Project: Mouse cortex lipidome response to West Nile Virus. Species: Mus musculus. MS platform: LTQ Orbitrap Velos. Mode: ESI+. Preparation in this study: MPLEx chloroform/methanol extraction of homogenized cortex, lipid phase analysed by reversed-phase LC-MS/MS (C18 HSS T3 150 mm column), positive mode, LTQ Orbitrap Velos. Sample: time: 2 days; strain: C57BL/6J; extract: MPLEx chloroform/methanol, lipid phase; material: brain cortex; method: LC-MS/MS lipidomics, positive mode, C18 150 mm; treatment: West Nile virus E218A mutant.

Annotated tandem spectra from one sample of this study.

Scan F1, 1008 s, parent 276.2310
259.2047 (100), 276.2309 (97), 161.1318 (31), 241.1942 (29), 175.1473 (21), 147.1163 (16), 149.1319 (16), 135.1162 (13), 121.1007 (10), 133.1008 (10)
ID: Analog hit: FA 20:4 amide | [M+H]+ | delta -28.0313 | -C2H4. Formula C18H29NO, [M+H]+. Likely change: C2H4 fewer (chain two carbons shorter). The scaffold is a hypothesis.
Peak assignments: 276.2309 precursor; 259.2047 C18H27O+ (loss of NH3); 241.1942 C18H25+ (loss of H2O + NH3); 175.1473 C13H19+ (loss of C5H11NO); 161.1318 C12H17+ (loss of C6H13NO); 149.1319 C11H17+ (loss of C7H13NO); 147.1163 C11H15+ (loss of C7H15NO); 135.1162 C10H15+ (loss of C8H15NO); 133.1008 C10H13+ (loss of C8H17NO); 121.1007 C9H13+ (loss of C9H17NO)

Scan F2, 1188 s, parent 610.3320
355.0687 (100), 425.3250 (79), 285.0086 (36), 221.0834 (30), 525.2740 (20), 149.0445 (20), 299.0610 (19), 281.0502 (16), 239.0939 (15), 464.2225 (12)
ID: Not annotated.

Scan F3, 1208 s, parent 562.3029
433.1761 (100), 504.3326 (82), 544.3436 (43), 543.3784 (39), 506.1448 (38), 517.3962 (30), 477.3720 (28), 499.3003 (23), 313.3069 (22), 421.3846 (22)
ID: No annotation.

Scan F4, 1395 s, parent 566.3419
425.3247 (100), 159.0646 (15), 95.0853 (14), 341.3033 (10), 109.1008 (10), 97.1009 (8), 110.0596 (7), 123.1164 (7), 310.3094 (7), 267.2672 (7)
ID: The ion is C27H53NO9P+. (p = 1.00).
Peak assignments: 425.3247 C25H45O5+ (loss of C2H8NO4P); 341.3033 C21H41O3+; 310.3094 C20H40NO+; 267.2672 C18H35O+; 159.0646 C7H11O4+; 123.1164 C9H15+; 110.0596 C6H8NO+; 109.1008 C8H13+; 97.1009 C7H13+; 95.0853 C7H11+

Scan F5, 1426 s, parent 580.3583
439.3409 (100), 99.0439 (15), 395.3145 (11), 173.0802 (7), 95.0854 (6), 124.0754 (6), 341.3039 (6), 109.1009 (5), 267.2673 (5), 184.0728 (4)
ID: The ion is C28H55NO9P+. (p = 0.99).
Peak assignments: 439.3409 C26H47O5+ (loss of C2H8NO4P); 395.3145 C24H43O4+ (loss of C4H12NO5P); 341.3039 C21H41O3+; 267.2673 C18H35O+; 184.0728 C5H15NO4P+; 173.0802 C8H13O4+; 124.0754 C7H10NO+; 109.1009 C8H13+; 99.0439 C5H7O2+; 95.0854 C7H11+

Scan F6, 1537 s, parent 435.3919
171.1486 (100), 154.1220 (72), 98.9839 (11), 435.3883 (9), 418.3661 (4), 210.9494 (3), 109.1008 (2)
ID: The ion is C27H51N2O2+. (p = 1.00).
Peak assignments: 435.3883 precursor; 418.3661 C27H48NO2+ (loss of NH3); 171.1486 C9H19N2O+; 154.1220 C9H16NO+

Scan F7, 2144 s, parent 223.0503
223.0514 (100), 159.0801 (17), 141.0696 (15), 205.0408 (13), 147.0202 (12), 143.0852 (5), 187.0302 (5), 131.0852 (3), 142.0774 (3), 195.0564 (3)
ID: Formula only (level 4): ion C12H12ClO2+; adduct uncertain.
Peak assignments: 223.0514 precursor; 205.0408 C12H10ClO+ (loss of H2O); 195.0564 C11H12ClO+ (loss of CO); 187.0302 C12H8Cl+ (loss of 2 H2O); 159.0801 C11H11O+ (loss of CHClO); 147.0202 C6H8ClO2+ (loss of C6H4); 143.0852 C11H11+ (loss of CHClO2); 142.0774 C11H10+•; 141.0696 C11H9+ (loss of CH3ClO2); 131.0852 C10H11+ (loss of C2HClO2)

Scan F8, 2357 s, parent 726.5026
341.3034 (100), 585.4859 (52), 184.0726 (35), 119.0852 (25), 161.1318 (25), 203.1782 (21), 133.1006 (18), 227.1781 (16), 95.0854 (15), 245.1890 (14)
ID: The ion is C40H73NO8P+. (p = 1.00).
Peak assignments: 585.4859 C38H65O4+ (loss of C2H8NO4P); 341.3034 C21H41O3+; 245.1890 C17H25O+; 227.1781 C17H23+; 203.1782 C15H23+; 184.0726 C5H15NO4P+; 161.1318 C12H17+; 133.1006 C10H13+; 119.0852 C9H11+; 95.0854 C7H11+

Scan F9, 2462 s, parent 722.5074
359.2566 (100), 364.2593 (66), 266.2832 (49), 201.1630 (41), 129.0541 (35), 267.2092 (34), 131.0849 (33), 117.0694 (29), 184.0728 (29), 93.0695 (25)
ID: The ion is C41H73NO7P+. (p = 0.99).
Peak assignments: 364.2593 C18H39NO4P+; 359.2566 C23H35O3+; 267.2092 C20H27+; 266.2832 C18H36N+; 201.1630 C15H21+; 184.0728 C5H15NO4P+; 131.0849 C10H11+; 129.0541 C6H9O3+; 117.0694 C9H9+; 93.0695 C7H9+

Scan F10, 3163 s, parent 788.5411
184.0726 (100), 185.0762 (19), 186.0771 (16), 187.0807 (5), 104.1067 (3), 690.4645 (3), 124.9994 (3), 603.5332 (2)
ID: [M+H]+ of PS 36:2, C42H78NO10P. (p = 0.90).
Peak assignments: 184.0726 C5H15NO4P+

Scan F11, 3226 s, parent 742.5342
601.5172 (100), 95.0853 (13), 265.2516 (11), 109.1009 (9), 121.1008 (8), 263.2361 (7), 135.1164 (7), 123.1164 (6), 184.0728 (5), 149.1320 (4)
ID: PE 36:3, C41H76NO8P, [M+H]+; phosphatidylethanolamine by its class-specific fragments. Sum composition; the individual chains are not resolved.
Peak assignments: 601.5172 C39H69O4+ (loss of C2H8NO4P); 265.2516 C18H33O+; 263.2361 C18H31O+; 149.1320 C11H17+; 135.1164 C10H15+; 123.1164 C9H15+; 121.1008 C9H13+; 109.1009 C8H13+; 95.0853 C7H11+

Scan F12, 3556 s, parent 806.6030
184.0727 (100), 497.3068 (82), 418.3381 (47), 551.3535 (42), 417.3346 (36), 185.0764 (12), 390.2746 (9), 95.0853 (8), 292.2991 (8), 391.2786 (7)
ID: Level 4: C47H85NO7P+.
Peak assignments: 417.3346 C27H45O3+; 390.2746 C20H41NO4P+; 292.2991 C20H38N+; 184.0727 C5H15NO4P+; 95.0853 C7H11+

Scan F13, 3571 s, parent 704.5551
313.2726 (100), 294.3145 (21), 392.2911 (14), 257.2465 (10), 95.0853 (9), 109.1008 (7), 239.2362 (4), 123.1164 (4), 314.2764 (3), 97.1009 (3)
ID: [M+H]+ of PE O-34:1, C39H78NO7P. (p = 0.98).
Peak assignments: 392.2911 C20H43NO4P+; 313.2726 C19H37O3+; 294.3145 C20H40N+; 257.2465 C16H33O2+; 109.1008 C8H13+; 95.0853 C7H11+

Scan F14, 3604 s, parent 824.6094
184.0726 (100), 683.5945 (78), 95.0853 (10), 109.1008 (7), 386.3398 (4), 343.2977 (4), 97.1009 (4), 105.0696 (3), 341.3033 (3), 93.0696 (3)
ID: The ion is C47H87NO8P+. (p = 0.99).
Peak assignments: 683.5945 C45H79O4+ (loss of C2H8NO4P); 386.3398 C26H44NO+; 184.0726 C5H15NO4P+; 109.1008 C8H13+; 95.0853 C7H11+

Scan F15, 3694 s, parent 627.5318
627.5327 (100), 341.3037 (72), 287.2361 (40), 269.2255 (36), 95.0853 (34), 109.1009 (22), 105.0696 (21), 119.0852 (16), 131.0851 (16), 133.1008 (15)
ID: Ion C41H71O4+, likely [M+H-H2O]+ of C41H72O5; structure open. (p = 0.93).
Peak assignments: 627.5327 precursor; 341.3037 C21H41O3+; 287.2361 C20H31O+; 269.2255 C20H29+; 133.1008 C10H13+; 131.0851 C10H11+; 119.0852 C9H11+; 109.1009 C8H13+; 105.0696 C8H9+; 95.0853 C7H11+

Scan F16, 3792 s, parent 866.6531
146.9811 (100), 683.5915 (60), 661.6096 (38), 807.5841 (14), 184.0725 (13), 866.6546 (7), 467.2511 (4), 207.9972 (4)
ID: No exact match. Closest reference: PC 34:1 ([M+Na]+ 782.5670), shifted by +84.0939 (+C6H12). Likely C48H94NO8P, observed as [M+Na]+. The formula is firmer than the structure.
Peak assignments: 866.6546 precursor; 683.5915 C43H80NaO4+ (loss of C5H14NO4P); 467.2511 C23H41NaO6P+; 146.9811 C2H5NaO4P+

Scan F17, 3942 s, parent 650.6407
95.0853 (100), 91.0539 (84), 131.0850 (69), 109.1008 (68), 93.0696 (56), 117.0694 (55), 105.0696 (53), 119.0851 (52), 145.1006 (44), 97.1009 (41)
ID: Best ion formula, uncertain: C42H84NO3+. Another ion of the same compound would help confirm this. (p = 0.68).
Peak assignments: 145.1006 C11H13+; 131.0850 C10H11+; 119.0851 C9H11+; 117.0694 C9H9+; 109.1008 C8H13+; 105.0696 C8H9+; 97.1009 C7H13+; 95.0853 C7H11+; 93.0696 C7H9+; 91.0539 C7H7+

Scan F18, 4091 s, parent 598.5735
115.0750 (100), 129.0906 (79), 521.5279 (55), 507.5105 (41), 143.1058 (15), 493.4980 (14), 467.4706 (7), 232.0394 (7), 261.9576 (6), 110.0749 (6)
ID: Best ion formula, uncertain: C37H76NO4+. (p = 0.72).
Peak assignments: 521.5279 C35H69O2+ (loss of C2H7NO2); 507.5105 C34H67O2+ (loss of C3H9NO2); 493.4980 C33H65O2+ (loss of C4H11NO2); 143.1058 C8H15O2+; 129.0906 C7H13O2+; 115.0750 C6H11O2+

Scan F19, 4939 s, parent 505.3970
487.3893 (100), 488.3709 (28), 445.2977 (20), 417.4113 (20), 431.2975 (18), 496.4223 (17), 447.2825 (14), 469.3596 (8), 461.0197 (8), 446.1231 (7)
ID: The ion is C30H53N2O4+. (p = 0.92).
Peak assignments: 488.3709 C30H50NO4+ (loss of NH3); 487.3893 C30H51N2O3+ (loss of H2O)
Ranked candidates for C30H52N2O4 [M+H]+: N-epsilon-Lithocholyllysine, CC(CCC(=O)NCCCCC(N)C(=O)O)C1CCC2C3CCC4CC(O)CCC4(C)C3CCC12C: 11%; none of these: 89%

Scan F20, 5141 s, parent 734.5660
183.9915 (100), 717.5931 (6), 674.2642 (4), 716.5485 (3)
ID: The ion is C40H81NO8P+. (p = 0.93).
Peak assignments: 183.9915 C7H5O4P+•
